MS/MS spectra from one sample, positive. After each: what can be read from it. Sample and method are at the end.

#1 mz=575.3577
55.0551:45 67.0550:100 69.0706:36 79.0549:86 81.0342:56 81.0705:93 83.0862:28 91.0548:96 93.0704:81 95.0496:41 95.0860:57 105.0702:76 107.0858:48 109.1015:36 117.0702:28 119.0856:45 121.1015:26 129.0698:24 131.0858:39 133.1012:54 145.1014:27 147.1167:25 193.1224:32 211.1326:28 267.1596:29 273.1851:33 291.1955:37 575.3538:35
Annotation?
The ion is C33H51O8+. Confidence 0.93. Collision energy 27.5.
Peaks: 55.0551 C4H7+ | 67.0550 C5H7+ | 69.0706 C5H9+ | 79.0549 C6H7+ | 81.0342 C5H5O+ | 81.0705 C6H9+ | 83.0862 C6H11+ | 91.0548 C7H7+ | 93.0704 C7H9+ | 95.0496 C6H7O+ | 95.0860 C7H11+ | 105.0702 C8H9+ | 107.0858 C8H11+ | 109.1015 C8H13+ | 117.0702 C9H9+ | 119.0856 C9H11+ | 121.1015 C9H13+ | 129.0698 C10H9+ | 131.0858 C10H11+ | 133.1012 C10H13+ | 145.1014 C11H13+ | 147.1167 C11H15+ | 193.1224 C12H17O2+ | 211.1326 C12H19O3+ | 267.1596 C15H23O4+ | 273.1851 C18H25O2+ | 291.1955 C18H27O3+ | 575.3538 C33H51O8+ (precursor)

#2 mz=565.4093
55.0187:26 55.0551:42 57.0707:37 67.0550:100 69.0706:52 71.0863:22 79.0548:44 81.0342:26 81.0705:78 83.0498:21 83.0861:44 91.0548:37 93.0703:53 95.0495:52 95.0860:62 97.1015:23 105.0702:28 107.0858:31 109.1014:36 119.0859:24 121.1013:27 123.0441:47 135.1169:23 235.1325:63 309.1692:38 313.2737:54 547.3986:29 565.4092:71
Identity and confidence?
The ion is C33H57O7+. Confidence 0.96. Collision energy 27.5.
Peaks: 55.0187 C3H3O+ | 55.0551 C4H7+ | 57.0707 C4H9+ | 67.0550 C5H7+ | 69.0706 C5H9+ | 71.0863 C5H11+ | 79.0548 C6H7+ | 81.0342 C5H5O+ | 81.0705 C6H9+ | 83.0498 C5H7O+ | 83.0861 C6H11+ | 91.0548 C7H7+ | 93.0703 C7H9+ | 95.0495 C6H7O+ | 95.0860 C7H11+ | 97.1015 C7H13+ | 105.0702 C8H9+ | 107.0858 C8H11+ | 109.1014 C8H13+ | 119.0859 C9H11+ | 121.1013 C9H13+ | 123.0441 C7H7O2+ | 135.1169 C10H15+ | 235.1325 C14H19O3+ | 309.1692 C17H25O5+ | 313.2737 C19H37O3+ | 547.3986 C33H55O6+ | 565.4092 C33H57O7+ (precursor)

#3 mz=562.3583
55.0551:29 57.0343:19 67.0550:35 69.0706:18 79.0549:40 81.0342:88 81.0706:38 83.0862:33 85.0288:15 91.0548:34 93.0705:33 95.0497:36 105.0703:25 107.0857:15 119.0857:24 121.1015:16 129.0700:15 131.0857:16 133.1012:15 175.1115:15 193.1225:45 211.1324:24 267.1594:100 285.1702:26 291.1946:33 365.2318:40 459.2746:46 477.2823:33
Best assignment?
Ion C28H52NO10+, likely [M+NH4]+ of C28H48O10; structure open. Confidence 0.98. Collision energy 27.5.
Peaks: 55.0551 C4H7+ | 57.0343 C3H5O+ | 67.0550 C5H7+ | 69.0706 C5H9+ | 79.0549 C6H7+ | 81.0342 C5H5O+ | 81.0706 C6H9+ | 83.0862 C6H11+ | 85.0288 C4H5O2+ | 91.0548 C7H7+ | 93.0705 C7H9+ | 95.0497 C6H7O+ | 105.0703 C8H9+ | 107.0857 C8H11+ | 119.0857 C9H11+ | 121.1015 C9H13+ | 129.0700 C10H9+ | 131.0857 C10H11+ | 133.1012 C10H13+ | 175.1115 C12H15O+ | 193.1225 C12H17O2+ | 211.1324 C12H19O3+ | 267.1594 C15H23O4+ | 285.1702 C15H25O5+ | 459.2746 C27H39O6+

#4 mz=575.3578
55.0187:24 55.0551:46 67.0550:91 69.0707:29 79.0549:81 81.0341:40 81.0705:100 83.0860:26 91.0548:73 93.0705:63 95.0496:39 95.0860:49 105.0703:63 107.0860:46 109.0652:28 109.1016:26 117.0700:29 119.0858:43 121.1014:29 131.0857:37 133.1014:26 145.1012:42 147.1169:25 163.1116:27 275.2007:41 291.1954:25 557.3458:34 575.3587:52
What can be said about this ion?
The ion is C33H51O8+. Confidence 0.93. Collision energy 27.5.
Peaks: 55.0187 C3H3O+ | 55.0551 C4H7+ | 67.0550 C5H7+ | 69.0707 C5H9+ | 79.0549 C6H7+ | 81.0341 C5H5O+ | 81.0705 C6H9+ | 83.0860 C6H11+ | 91.0548 C7H7+ | 93.0705 C7H9+ | 95.0496 C6H7O+ | 95.0860 C7H11+ | 105.0703 C8H9+ | 107.0860 C8H11+ | 109.0652 C7H9O+ | 109.1016 C8H13+ | 117.0700 C9H9+ | 119.0858 C9H11+ | 121.1014 C9H13+ | 131.0857 C10H11+ | 133.1014 C10H13+ | 145.1012 C11H13+ | 147.1169 C11H15+ | 163.1116 C11H15O+ | 275.2007 C18H27O2+ | 291.1954 C18H27O3+ | 575.3587 C33H51O8+ (precursor)

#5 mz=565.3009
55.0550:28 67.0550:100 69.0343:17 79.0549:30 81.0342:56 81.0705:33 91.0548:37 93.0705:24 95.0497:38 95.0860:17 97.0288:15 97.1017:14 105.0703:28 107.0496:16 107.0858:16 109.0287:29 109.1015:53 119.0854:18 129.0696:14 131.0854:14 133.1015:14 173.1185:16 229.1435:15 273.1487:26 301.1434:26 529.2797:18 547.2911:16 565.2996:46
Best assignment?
The ion is C30H45O10+. Confidence 1.00. Collision energy 27.5.
Peaks: 55.0550 C4H7+ | 67.0550 C5H7+ | 69.0343 C4H5O+ | 79.0549 C6H7+ | 81.0342 C5H5O+ | 81.0705 C6H9+ | 91.0548 C7H7+ | 93.0705 C7H9+ | 95.0497 C6H7O+ | 95.0860 C7H11+ | 97.0288 C5H5O2+ | 97.1017 C7H13+ | 105.0703 C8H9+ | 107.0496 C7H7O+ | 107.0858 C8H11+ | 109.0287 C6H5O2+ | 109.1015 C8H13+ | 119.0854 C9H11+ | 129.0696 C10H9+ | 131.0854 C10H11+ | 133.1015 C10H13+ | 229.1435 C12H21O4+ | 273.1487 C17H21O3+ | 301.1434 C18H21O4+ | 529.2797 C30H41O8+ | 547.2911 C30H43O9+ | 565.2996 C30H45O10+ (precursor)

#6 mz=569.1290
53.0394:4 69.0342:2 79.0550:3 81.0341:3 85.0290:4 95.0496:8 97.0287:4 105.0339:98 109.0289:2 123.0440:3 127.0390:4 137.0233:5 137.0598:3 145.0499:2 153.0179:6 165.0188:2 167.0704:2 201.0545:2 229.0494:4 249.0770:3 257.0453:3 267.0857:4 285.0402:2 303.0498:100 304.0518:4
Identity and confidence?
The ion is C28H25O13+. Class: Flavonoids. Confidence 1.00. Collision energy 27.5.
Peaks: 53.0394 C4H5+ | 85.0290 C4H5O2+ | 95.0496 C6H7O+ | 105.0339 C7H5O+ | 137.0233 C7H5O3+ | 153.0179 C7H5O4+ | 229.0494 C13H9O4+ | 303.0498 C15H11O7+

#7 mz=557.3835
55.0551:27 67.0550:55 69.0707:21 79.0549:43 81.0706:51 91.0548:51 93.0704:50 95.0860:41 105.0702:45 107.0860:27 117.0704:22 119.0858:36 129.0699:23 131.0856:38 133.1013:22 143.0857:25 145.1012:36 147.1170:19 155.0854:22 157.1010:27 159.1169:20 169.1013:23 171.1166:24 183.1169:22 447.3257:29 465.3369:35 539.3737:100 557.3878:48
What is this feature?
The ion is C34H53O6+. Confidence 1.00. Collision energy 27.5.
Peaks: 55.0551 C4H7+ | 67.0550 C5H7+ | 69.0707 C5H9+ | 79.0549 C6H7+ | 81.0706 C6H9+ | 91.0548 C7H7+ | 93.0704 C7H9+ | 95.0860 C7H11+ | 105.0702 C8H9+ | 107.0860 C8H11+ | 117.0704 C9H9+ | 119.0858 C9H11+ | 129.0699 C10H9+ | 131.0856 C10H11+ | 133.1013 C10H13+ | 143.0857 C11H11+ | 145.1012 C11H13+ | 147.1170 C11H15+ | 155.0854 C12H11+ | 157.1010 C12H13+ | 159.1169 C12H15+ | 169.1013 C13H13+ | 171.1166 C13H15+ | 183.1169 C14H15+ | 447.3257 C31H43O2+ | 465.3369 C31H45O3+ | 539.3737 C34H51O5+ | 557.3878 C34H53O6+ (precursor)

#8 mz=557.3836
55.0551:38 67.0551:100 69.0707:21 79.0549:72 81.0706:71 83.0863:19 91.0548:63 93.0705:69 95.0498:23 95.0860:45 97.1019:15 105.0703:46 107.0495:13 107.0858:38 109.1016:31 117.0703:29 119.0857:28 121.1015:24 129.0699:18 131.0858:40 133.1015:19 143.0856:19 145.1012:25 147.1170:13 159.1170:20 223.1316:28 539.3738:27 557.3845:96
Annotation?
The ion is C34H53O6+. Confidence 1.00. Collision energy 27.5.
Peaks: 55.0551 C4H7+ | 67.0551 C5H7+ | 69.0707 C5H9+ | 79.0549 C6H7+ | 81.0706 C6H9+ | 83.0863 C6H11+ | 91.0548 C7H7+ | 93.0705 C7H9+ | 95.0498 C6H7O+ | 95.0860 C7H11+ | 97.1019 C7H13+ | 105.0703 C8H9+ | 107.0495 C7H7O+ | 107.0858 C8H11+ | 109.1016 C8H13+ | 117.0703 C9H9+ | 119.0857 C9H11+ | 121.1015 C9H13+ | 129.0699 C10H9+ | 131.0858 C10H11+ | 133.1015 C10H13+ | 143.0856 C11H11+ | 145.1012 C11H13+ | 147.1170 C11H15+ | 159.1170 C12H15+ | 539.3738 C34H51O5+ | 557.3845 C34H53O6+ (precursor)

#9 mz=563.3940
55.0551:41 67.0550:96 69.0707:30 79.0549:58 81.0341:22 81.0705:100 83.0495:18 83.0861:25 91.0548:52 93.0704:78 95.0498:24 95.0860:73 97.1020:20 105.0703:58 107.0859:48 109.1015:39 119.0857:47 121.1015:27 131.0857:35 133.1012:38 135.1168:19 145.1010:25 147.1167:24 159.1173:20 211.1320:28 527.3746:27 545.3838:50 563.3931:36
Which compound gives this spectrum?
The ion is C33H55O7+. Confidence 0.98. Collision energy 27.5.
Peaks: 55.0551 C4H7+ | 67.0550 C5H7+ | 69.0707 C5H9+ | 79.0549 C6H7+ | 81.0341 C5H5O+ | 81.0705 C6H9+ | 83.0495 C5H7O+ | 83.0861 C6H11+ | 91.0548 C7H7+ | 93.0704 C7H9+ | 95.0498 C6H7O+ | 95.0860 C7H11+ | 97.1020 C7H13+ | 105.0703 C8H9+ | 107.0859 C8H11+ | 109.1015 C8H13+ | 119.0857 C9H11+ | 121.1015 C9H13+ | 131.0857 C10H11+ | 133.1012 C10H13+ | 135.1168 C10H15+ | 145.1010 C11H13+ | 147.1167 C11H15+ | 159.1173 C12H15+ | 527.3746 C33H51O5+ | 545.3838 C33H53O6+ | 563.3931 C33H55O7+ (precursor)

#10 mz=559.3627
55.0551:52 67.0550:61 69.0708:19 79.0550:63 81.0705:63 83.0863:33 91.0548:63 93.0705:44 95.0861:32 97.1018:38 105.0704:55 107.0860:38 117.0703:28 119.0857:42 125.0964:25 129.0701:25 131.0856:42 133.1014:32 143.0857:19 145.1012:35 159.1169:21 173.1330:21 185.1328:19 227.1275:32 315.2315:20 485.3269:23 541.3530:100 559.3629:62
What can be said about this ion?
The ion is C33H51O7+. Confidence 0.95. Collision energy 27.5.
Peaks: 55.0551 C4H7+ | 67.0550 C5H7+ | 69.0708 C5H9+ | 79.0550 C6H7+ | 81.0705 C6H9+ | 83.0863 C6H11+ | 91.0548 C7H7+ | 93.0705 C7H9+ | 95.0861 C7H11+ | 97.1018 C7H13+ | 105.0704 C8H9+ | 107.0860 C8H11+ | 117.0703 C9H9+ | 119.0857 C9H11+ | 125.0964 C8H13O+ | 129.0701 C10H9+ | 131.0856 C10H11+ | 133.1014 C10H13+ | 143.0857 C11H11+ | 145.1012 C11H13+ | 159.1169 C12H15+ | 173.1330 C13H17+ | 185.1328 C14H17+ | 227.1275 C12H19O4+ | 315.2315 C21H31O2+ | 485.3269 C30H45O5+ | 541.3530 C33H49O6+ | 559.3629 C33H51O7+ (precursor)

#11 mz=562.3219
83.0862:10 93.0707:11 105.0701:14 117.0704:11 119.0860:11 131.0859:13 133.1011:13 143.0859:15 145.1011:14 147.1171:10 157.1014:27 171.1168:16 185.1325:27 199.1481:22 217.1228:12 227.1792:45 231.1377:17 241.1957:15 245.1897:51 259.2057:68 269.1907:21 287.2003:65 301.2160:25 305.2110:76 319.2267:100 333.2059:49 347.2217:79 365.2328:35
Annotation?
Ion C27H48NO11+, likely [M+NH4]+ of C27H44O11; structure open. Confidence 0.96. Collision energy 27.5.
Peaks: 83.0862 C6H11+ | 93.0707 C7H9+ | 105.0701 C8H9+ | 117.0704 C9H9+ | 119.0860 C9H11+ | 131.0859 C10H11+ | 133.1011 C10H13+ | 143.0859 C11H11+ | 145.1011 C11H13+ | 147.1171 C11H15+ | 157.1014 C12H13+ | 171.1168 C13H15+ | 185.1325 C14H17+ | 199.1481 C15H19+ | 217.1228 C14H17O2+ | 227.1792 C17H23+ | 231.1377 C15H19O2+ | 241.1957 C18H25+ | 245.1897 C17H25O+ | 259.2057 C18H27O+ | 269.1907 C19H25O+ | 287.2003 C19H27O2+ | 301.2160 C20H29O2+ | 305.2110 C19H29O3+ | 319.2267 C20H31O3+ | 365.2328 C21H33O5+

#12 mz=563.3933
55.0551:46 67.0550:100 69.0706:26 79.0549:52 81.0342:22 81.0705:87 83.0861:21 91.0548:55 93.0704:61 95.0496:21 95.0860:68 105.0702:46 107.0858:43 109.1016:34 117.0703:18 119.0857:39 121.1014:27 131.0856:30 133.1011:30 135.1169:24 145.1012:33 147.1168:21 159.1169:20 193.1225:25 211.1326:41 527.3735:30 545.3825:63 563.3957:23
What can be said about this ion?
The ion is C33H55O7+. Confidence 0.96. Collision energy 27.5.
Peaks: 55.0551 C4H7+ | 67.0550 C5H7+ | 69.0706 C5H9+ | 79.0549 C6H7+ | 81.0342 C5H5O+ | 81.0705 C6H9+ | 83.0861 C6H11+ | 91.0548 C7H7+ | 93.0704 C7H9+ | 95.0496 C6H7O+ | 95.0860 C7H11+ | 105.0702 C8H9+ | 107.0858 C8H11+ | 109.1016 C8H13+ | 117.0703 C9H9+ | 119.0857 C9H11+ | 121.1014 C9H13+ | 131.0856 C10H11+ | 133.1011 C10H13+ | 135.1169 C10H15+ | 145.1012 C11H13+ | 147.1168 C11H15+ | 159.1169 C12H15+ | 193.1225 C12H17O2+ | 211.1326 C12H19O3+ | 527.3735 C33H51O5+ | 545.3825 C33H53O6+ | 563.3957 C33H55O7+ (precursor)

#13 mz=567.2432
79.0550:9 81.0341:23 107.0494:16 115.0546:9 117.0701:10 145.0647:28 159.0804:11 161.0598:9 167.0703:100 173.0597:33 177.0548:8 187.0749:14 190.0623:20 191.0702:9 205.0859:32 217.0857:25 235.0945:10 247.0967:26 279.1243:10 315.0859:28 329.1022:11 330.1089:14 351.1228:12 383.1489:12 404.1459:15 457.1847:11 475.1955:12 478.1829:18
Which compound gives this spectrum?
Ion C28H39O12+, likely [M+H]+ of C28H38O12; structure open. Class: Furanoid lignans. Confidence 0.98. Collision energy 27.5.
Structure candidates for C28H38O12 [M+H]+, most likely first: COc1cc(C2OCC3C(c4cc(OC)c(OC(CO)CO)c(OC)c4)OCC23)cc(OC)c1OC(CO)CO (in silico), p=12% | something else, p=88%
Peaks: 79.0550 C6H7+ | 81.0341 C5H5O+ | 107.0494 C7H7O+ | 115.0546 C9H7+ | 117.0701 C9H9+ | 145.0647 C10H9O+ | 159.0804 C11H11O+ | 161.0598 C10H9O2+ | 167.0703 C9H11O3+ | 173.0597 C11H9O2+ | 177.0548 C10H9O3+ | 187.0749 C12H11O2+ | 190.0623 C11H10O3+• | 191.0702 C11H11O3+ | 205.0859 C12H13O3+ | 217.0857 C13H13O3+ | 247.0967 C14H15O4+ | 315.0859 C17H15O6+ | 329.1022 C18H17O6+ | 404.1459 C21H24O8+• | 457.1847 C25H29O8+ | 475.1955 C25H31O9+ | 478.1829 C24H30O10+•

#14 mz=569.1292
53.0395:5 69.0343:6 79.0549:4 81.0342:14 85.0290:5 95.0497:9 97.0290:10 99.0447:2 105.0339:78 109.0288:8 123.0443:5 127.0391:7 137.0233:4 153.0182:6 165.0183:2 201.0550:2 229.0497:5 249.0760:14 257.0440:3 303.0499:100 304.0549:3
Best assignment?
The ion is C28H25O13+. Class: Flavonoids. Confidence 1.00. Collision energy 27.5.
Peaks: 53.0395 C4H5+ | 69.0343 C4H5O+ | 81.0342 C5H5O+ | 85.0290 C4H5O2+ | 95.0497 C6H7O+ | 97.0290 C5H5O2+ | 105.0339 C7H5O+ | 109.0288 C6H5O2+ | 123.0443 C7H7O2+ | 127.0391 C6H7O3+ | 137.0233 C7H5O3+ | 153.0182 C7H5O4+ | 229.0497 C13H9O4+ | 249.0760 C13H13O5+ | 303.0499 C15H11O7+

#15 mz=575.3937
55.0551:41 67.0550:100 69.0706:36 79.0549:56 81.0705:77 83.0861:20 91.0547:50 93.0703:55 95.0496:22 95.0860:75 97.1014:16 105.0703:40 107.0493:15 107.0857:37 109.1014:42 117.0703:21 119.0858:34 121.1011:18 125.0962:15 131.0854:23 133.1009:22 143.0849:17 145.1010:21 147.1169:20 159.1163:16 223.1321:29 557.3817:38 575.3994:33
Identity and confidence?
The ion is C34H55O7+. Class: Steroids and steroid derivatives. Confidence 0.98. Collision energy 27.5.
Peaks: 55.0551 C4H7+ | 67.0550 C5H7+ | 69.0706 C5H9+ | 79.0549 C6H7+ | 81.0705 C6H9+ | 83.0861 C6H11+ | 91.0547 C7H7+ | 93.0703 C7H9+ | 95.0496 C6H7O+ | 95.0860 C7H11+ | 97.1014 C7H13+ | 105.0703 C8H9+ | 107.0493 C7H7O+ | 107.0857 C8H11+ | 109.1014 C8H13+ | 117.0703 C9H9+ | 119.0858 C9H11+ | 121.1011 C9H13+ | 125.0962 C8H13O+ | 131.0854 C10H11+ | 133.1009 C10H13+ | 143.0849 C11H11+ | 145.1010 C11H13+ | 147.1169 C11H15+ | 159.1163 C12H15+ | 223.1321 C13H19O3+ | 575.3994 C34H55O7+ (precursor)

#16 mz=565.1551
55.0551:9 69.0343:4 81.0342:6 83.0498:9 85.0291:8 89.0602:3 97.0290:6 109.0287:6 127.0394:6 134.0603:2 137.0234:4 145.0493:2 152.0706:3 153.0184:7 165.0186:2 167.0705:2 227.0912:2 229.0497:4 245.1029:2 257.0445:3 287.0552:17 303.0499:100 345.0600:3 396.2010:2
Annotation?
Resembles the [M+H]+ spectrum of Quercetin 3-xylosyl-(1->2)-alpha-L-arabinofuranoside (O=c1c(OC2OC(CO)C(O)C2OC2OCC(O)C(O)C2O)c(-c2ccc(O)c(O)c2)oc2cc(O)cc(O)c12, m/z 567.1344); the precursor differs by +CH2 -O. Likely C26H28O14, observed as [M+H]+. The scaffold is a hypothesis. Collision energy 27.5.
Peaks: 55.0551 C4H7+ | 69.0343 C4H5O+ | 83.0498 C5H7O+ | 85.0291 C4H5O2+ | 97.0290 C5H5O2+ | 109.0287 C6H5O2+ | 127.0394 C6H7O3+ | 137.0234 C7H5O3+ | 153.0184 C7H5O4+ | 165.0186 C8H5O4+ | 229.0497 C13H9O4+ | 257.0445 C14H9O5+ | 287.0552 C15H11O6+ | 303.0499 C15H11O7+

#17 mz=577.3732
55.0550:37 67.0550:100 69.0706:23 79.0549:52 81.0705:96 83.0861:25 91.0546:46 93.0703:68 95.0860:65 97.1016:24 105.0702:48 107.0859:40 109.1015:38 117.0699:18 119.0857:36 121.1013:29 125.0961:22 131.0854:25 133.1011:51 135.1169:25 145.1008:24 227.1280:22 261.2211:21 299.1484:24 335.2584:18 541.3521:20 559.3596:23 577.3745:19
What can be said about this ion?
The ion is C33H53O8+. Confidence 0.93. Collision energy 27.5.
Peaks: 55.0550 C4H7+ | 67.0550 C5H7+ | 69.0706 C5H9+ | 79.0549 C6H7+ | 81.0705 C6H9+ | 83.0861 C6H11+ | 91.0546 C7H7+ | 93.0703 C7H9+ | 95.0860 C7H11+ | 97.1016 C7H13+ | 105.0702 C8H9+ | 107.0859 C8H11+ | 109.1015 C8H13+ | 117.0699 C9H9+ | 119.0857 C9H11+ | 121.1013 C9H13+ | 125.0961 C8H13O+ | 131.0854 C10H11+ | 133.1011 C10H13+ | 135.1169 C10H15+ | 145.1008 C11H13+ | 227.1280 C12H19O4+ | 261.2211 C18H29O+ | 299.1484 C15H23O6+ | 335.2584 C21H35O3+ | 541.3521 C33H49O6+ | 577.3745 C33H53O8+ (precursor)

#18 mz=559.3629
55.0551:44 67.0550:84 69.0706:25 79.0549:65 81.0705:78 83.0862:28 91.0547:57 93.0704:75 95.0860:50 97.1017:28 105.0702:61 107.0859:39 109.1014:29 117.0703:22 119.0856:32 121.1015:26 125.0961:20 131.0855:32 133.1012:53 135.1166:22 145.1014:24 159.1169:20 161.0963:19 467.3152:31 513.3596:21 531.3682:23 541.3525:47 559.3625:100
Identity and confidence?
The ion is C33H51O7+. Confidence 0.95. Collision energy 27.5.
Peaks: 55.0551 C4H7+ | 67.0550 C5H7+ | 69.0706 C5H9+ | 79.0549 C6H7+ | 81.0705 C6H9+ | 83.0862 C6H11+ | 91.0547 C7H7+ | 93.0704 C7H9+ | 95.0860 C7H11+ | 97.1017 C7H13+ | 105.0702 C8H9+ | 107.0859 C8H11+ | 109.1014 C8H13+ | 117.0703 C9H9+ | 119.0856 C9H11+ | 121.1015 C9H13+ | 125.0961 C8H13O+ | 131.0855 C10H11+ | 133.1012 C10H13+ | 135.1166 C10H15+ | 145.1014 C11H13+ | 159.1169 C12H15+ | 161.0963 C11H13O+ | 467.3152 C30H43O4+ | 513.3596 C32H49O5+ | 531.3682 C32H51O6+ | 541.3525 C33H49O6+ | 559.3625 C33H51O7+ (precursor)

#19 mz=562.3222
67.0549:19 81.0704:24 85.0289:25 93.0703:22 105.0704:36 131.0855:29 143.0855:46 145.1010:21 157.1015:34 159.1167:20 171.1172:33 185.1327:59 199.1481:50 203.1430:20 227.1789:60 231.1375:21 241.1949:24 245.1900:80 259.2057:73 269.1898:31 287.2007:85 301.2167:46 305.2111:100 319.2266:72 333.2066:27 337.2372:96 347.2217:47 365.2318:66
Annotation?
Ion C27H48NO11+, likely [M+NH4]+ of C27H44O11; structure open. Confidence 0.96. Collision energy 27.5.
Peaks: 67.0549 C5H7+ | 81.0704 C6H9+ | 85.0289 C4H5O2+ | 93.0703 C7H9+ | 105.0704 C8H9+ | 131.0855 C10H11+ | 143.0855 C11H11+ | 145.1010 C11H13+ | 157.1015 C12H13+ | 159.1167 C12H15+ | 171.1172 C13H15+ | 185.1327 C14H17+ | 199.1481 C15H19+ | 203.1430 C14H19O+ | 227.1789 C17H23+ | 231.1375 C15H19O2+ | 241.1949 C18H25+ | 245.1900 C17H25O+ | 259.2057 C18H27O+ | 269.1898 C19H25O+ | 287.2007 C19H27O2+ | 301.2167 C20H29O2+ | 305.2111 C19H29O3+ | 319.2266 C20H31O3+ | 337.2372 C20H33O4+ | 365.2318 C21H33O5+

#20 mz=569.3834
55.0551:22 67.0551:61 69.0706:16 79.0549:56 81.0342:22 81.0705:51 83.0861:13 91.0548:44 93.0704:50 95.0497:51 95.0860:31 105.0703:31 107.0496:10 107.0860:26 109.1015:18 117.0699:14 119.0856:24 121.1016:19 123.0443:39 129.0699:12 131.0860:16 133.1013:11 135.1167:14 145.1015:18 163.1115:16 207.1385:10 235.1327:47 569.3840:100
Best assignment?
The ion is C35H53O6+. Confidence 0.93. Collision energy 27.5.
Peaks: 55.0551 C4H7+ | 67.0551 C5H7+ | 69.0706 C5H9+ | 79.0549 C6H7+ | 81.0342 C5H5O+ | 81.0705 C6H9+ | 83.0861 C6H11+ | 91.0548 C7H7+ | 93.0704 C7H9+ | 95.0497 C6H7O+ | 95.0860 C7H11+ | 105.0703 C8H9+ | 107.0496 C7H7O+ | 107.0860 C8H11+ | 109.1015 C8H13+ | 117.0699 C9H9+ | 119.0856 C9H11+ | 121.1016 C9H13+ | 123.0443 C7H7O2+ | 129.0699 C10H9+ | 131.0860 C10H11+ | 133.1013 C10H13+ | 135.1167 C10H15+ | 145.1015 C11H13+ | 163.1115 C11H15O+ | 207.1385 C13H19O2+ | 235.1327 C14H19O3+ | 569.3840 C35H53O6+ (precursor)

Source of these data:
Study organism: Triadica sebifera
MS platform: Q Exactive
Data set: Reference metabolome of Triadica sebifera, several tissues, redundant spectra removed
